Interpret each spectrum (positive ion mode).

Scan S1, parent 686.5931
81.0705:121[C6H9+] 83.0862:83[C6H11+] 85.1018:69[C6H13+] 95.0861:182[C7H11+] 97.1017:56[C7H13+] 109.1016:109[C8H13+] 121.1015:62[C9H13+] 123.1171:54[C9H15+] 135.1170:70[C10H15+] 239.2369:113[C16H31O+] 247.2420:95[C18H31+] 313.2738:999[C19H37O3+]
-> Best ion formula, uncertain: C40H80NO7+. Estimated probability 0.85. Observed at 12.5 min.

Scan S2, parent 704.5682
81.0706:82[C6H9+] 83.0862:58[C6H11+] 95.0861:91[C7H11+] 97.1017:52[C7H13+] 109.1016:54[C8H13+] 252.2687:183[C17H34N+] 254.2480:71[C16H32NO+] 270.2793:315[C17H36NO+] 284.2950:58[C18H38NO+] 288.2899:40[C17H38NO2+] 312.2897:50[C19H38NO2+] 506.4935:206[C33H64NO2+] 524.5043:999[C33H66NO3+] 542.5146:398[C33H68NO4+]
-> Ion C39H78NO9+, likely [M+H]+ of C39H77NO9; structure open. Likely class: Sphingolipids. Estimated probability 0.98. Observed at 11.1 min.

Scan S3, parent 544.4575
135.1170:215[C10H15+] 153.1275:203[C10H17O+] 163.1118:76[C11H15O+] 231.1593:999[C12H23O4+]
-> Ion C31H62NO6+, likely [M+NH4]+ of C31H58O6; structure open. Likely class: Fatty Acyls. Estimated probability 0.99. Observed at 11.3 min.

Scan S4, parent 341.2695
81.0706:312[C6H9+] 83.0862:197[C6H11+] 93.0705:255[C7H9+] 95.0861:309[C7H11+] 97.1018:215[C7H13+] 107.0860:220[C8H11+] 109.1016:165[C8H13+] 121.1016:605[C9H13+] 133.1014:141[C10H13+] 135.1170:482[C10H15+] 149.1327:186[C11H17+] 259.2058:156 277.2165:999[C18H29O2+ loss of C2H8O2] 309.2429:200
-> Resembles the [M+H]+ spectrum of FA 18:2 ethyl ester (m/z 309.2788); the precursor differs by +O2. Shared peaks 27, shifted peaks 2. Ion C20H37O4+, neutral C20H36O4. The scaffold is a hypothesis. Observed at 10.4 min.

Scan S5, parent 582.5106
81.0705:687[C6H9+] 83.0862:391[C6H11+] 95.0861:729[C7H11+] 97.1018:510[C7H13+] 109.1016:456[C8H13+] 121.1015:567[C9H13+] 133.1014:319[C10H13+] 135.1170:591[C10H15+] 147.1170:297[C11H15+] 217.1953:999[C16H25+] 235.2058:950[C16H27O+] 253.2164:583[C16H29O2+] 285.2425:582[C17H33O3+] 515.4466:469[C34H59O3+ loss of CH9NO2]
-> Formula C35H64O5 ([M+NH4]+), rings plus double bonds: 4. No structure assigned. Observed at 11.4 min.

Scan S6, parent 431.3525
81.0705:60[C6H9+] 85.1018:84[C6H13+] 95.0861:65[C7H11+] 151.0755:231[C9H11O2+] 165.0549:87[C9H9O3+] 165.0912:135[C10H13O2+] 167.0704:999[C9H11O3+] 179.0705:61[C10H11O3+] 189.0911:83[C12H13O2+] 193.0861:120[C11H13O3+] 203.1068:76[C13H15O2+] 207.1017:153[C12H15O3+] 221.1174:75[C13H17O3+] 431.3511:393[C28H47O3+ (precursor)]
-> Ion formula C28H47O3+; adduct and structure open. Likely class: Prenol lipids. Estimated probability 0.99. Observed at 11.5 min.

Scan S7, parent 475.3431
89.0426:89 179.0705:999[C10H11O3+] 219.1018:43[C13H15O3+] 429.3366:206[C28H45O3+ loss of CH2O2] 457.3311:102[C29H45O4+ loss of H2O] 475.3379:108[C29H47O5+ (precursor)]
-> Ion formula C29H47O5+; adduct and structure open. Estimated probability 0.99. Observed at 10.3 min.

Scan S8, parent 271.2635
81.0706:61[C6H9+] 83.0863:131[C6H11+] 85.1019:99[C6H13+] 89.0603:41 95.0861:73[C7H11+] 97.0654:41[C6H9O+] 97.1017:69[C7H13+] 103.0759:256[C5H11O2+] 107.0860:38[C8H11+] 117.0915:141[C6H13O2+] 121.1015:47[C9H13+] 131.1070:50[C7H15O2+] 135.1169:46[C10H15+] 271.2634:999[C17H35O2+ (precursor)]
-> Ion C17H35O2+, likely [M+H]+ of C17H34O2; structure open. Likely class: Fatty Acyls. Estimated probability 0.99. Observed at 15.0 min.
Structure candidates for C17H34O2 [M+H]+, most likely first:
- Methyl hexadecanoate, CCCCCCCCCCCCCCCC(=O)OC 0.12
- other 0.88

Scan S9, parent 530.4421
81.0706:44[C6H9+] 121.1016:163[C9H13+] 139.1119:250[C9H15O+] 149.0963:67[C10H13O+] 199.1329:41[C11H19O3+] 203.1279:46[C10H19O4+] 217.1437:999[C11H21O4+]
-> Ion C30H60NO6+, likely [M+NH4]+ of C30H56O6; structure open. Likely class: Fatty Acyls. Estimated probability 0.98. Observed at 11.1 min.

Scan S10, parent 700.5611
81.0707:74[C6H9+] 83.0862:75[C6H11+] 85.1018:185[C6H13+] 87.0447:80[C4H7O2+] 89.0604:999[C4H9O2+] 95.0861:66[C7H11+] 97.1018:115[C7H13+] 109.1016:47[C8H13+] 111.1171:47[C8H15+] 117.0914:96[C6H13O2+] 133.0862:587[C6H13O3+] 177.1125:180[C8H17O4+] 313.3095:46[C20H41O2+] 683.5300:54[C36H75O11+ loss of NH3]
-> Ion C36H78NO11+, likely [M+NH4]+ of C36H74O11; structure open. Likely class: Organooxygen compounds. Estimated probability 0.94. Observed at 10.7 min.
Structure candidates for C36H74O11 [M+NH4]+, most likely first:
- CCCCCCCCCCCCCCCCOCCOCCOCCOCCOCCOCCOCCOCCOCCOCCO 0.50
- other 0.50

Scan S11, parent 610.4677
81.0706:200[C6H9+] 83.0862:104[C6H11+] 85.0291:129[C4H5O2+] 95.0861:219[C7H11+] 97.1018:123[C7H13+] 109.1016:142[C8H13+] 135.1168:96[C10H15+] 147.1170:102[C11H15+] 159.1170:177[C12H15+] 173.1326:96[C13H17+] 187.1486:107[C14H19+] 395.3676:797 413.3780:999[C29H49O+] 431.3882:199[C29H51O2+]
-> Ion C35H64NO7+, likely [M+NH4]+ of C35H60O7; structure open. Estimated probability 0.99. Observed at 10.5 min.

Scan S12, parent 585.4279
81.0705:323 93.0704:576[C7H9+] 95.0861:390[C7H11+] 105.0703:448[C8H9+] 107.0860:571[C8H11+] 119.0858:999[C9H11+] 121.1015:788[C9H13+] 133.1013:641[C10H13+] 135.1169:368[C10H15+] 145.1013:764[C11H13+] 157.1013:448[C12H13+] 159.1170:483[C12H15+] 167.1068:737 175.1483:389[C13H19+]
-> Tentative: Antheraxanthin (C40H56O3, [M+H]+), CC(C=CC=C(C)C=CC1=C(C)CC(O)CC1(C)C)=CC=CC=C(C)C=CC=C(C)C=CC12OC1(C)CC(O)CC2(C)C, or a close isomer. (Lipids and lipid-like molecules > Prenol lipids). Observed at 10.8 min.

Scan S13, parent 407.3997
319.3108:241[C21H39N2+ loss of C5H12O] 389.3894:749[C26H49N2+ loss of H2O] 407.3995:999[C26H51N2O+ (precursor)]
-> Ion formula C26H51N2O+; adduct and structure open. Estimated probability 0.95. Observed at 10.2 min.

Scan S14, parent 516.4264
97.1018:119[C7H13+] 107.0860:58[C8H11+] 125.0964:240[C8H13O+] 135.0807:66[C9H11O+] 153.0912:80[C9H13O2+] 185.1174:62[C10H17O3+] 203.1280:999[C10H19O4+]
-> Ion C29H58NO6+, likely [M+NH4]+ of C29H54O6; structure open. Likely class: Fatty Acyls. Estimated probability 1.00. Observed at 11.0 min.

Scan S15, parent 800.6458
83.0862:150[C6H11+] 85.1019:510[C6H13+] 87.0447:147[C4H7O2+] 89.0604:999 97.1018:225[C7H13+] 99.1174:67[C7H15+] 111.1173:133[C8H15+] 117.0914:324[C6H13O2+] 131.1070:51[C7H15O2+] 133.0862:233 161.1175:61[C8H17O3+] 177.1124:122 313.3102:119[C20H41O2+] 357.3366:77[C22H45O3+]
-> Ion C42H90NO12+, likely [M+NH4]+ of C42H86O12; structure open. Estimated probability 0.92. Observed at 11.1 min.
Structure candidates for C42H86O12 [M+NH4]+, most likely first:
- CCCCCCCCCCCCCCOCC(C)OCC(C)OCC(C)OCC(C)OCC(C)OCC(C)OCCOCCOCCOCCOCCO 0.25
- other 0.75

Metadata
Organism or sample type: Mus musculus
Mass spectrometer: Q Exactive
Preparation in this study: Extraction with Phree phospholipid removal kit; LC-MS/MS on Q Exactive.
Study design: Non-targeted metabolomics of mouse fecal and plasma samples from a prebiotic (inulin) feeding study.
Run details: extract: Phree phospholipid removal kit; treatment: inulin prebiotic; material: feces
Project: Plasma and Fecal Samples
Keywords: metabolomics, plasma
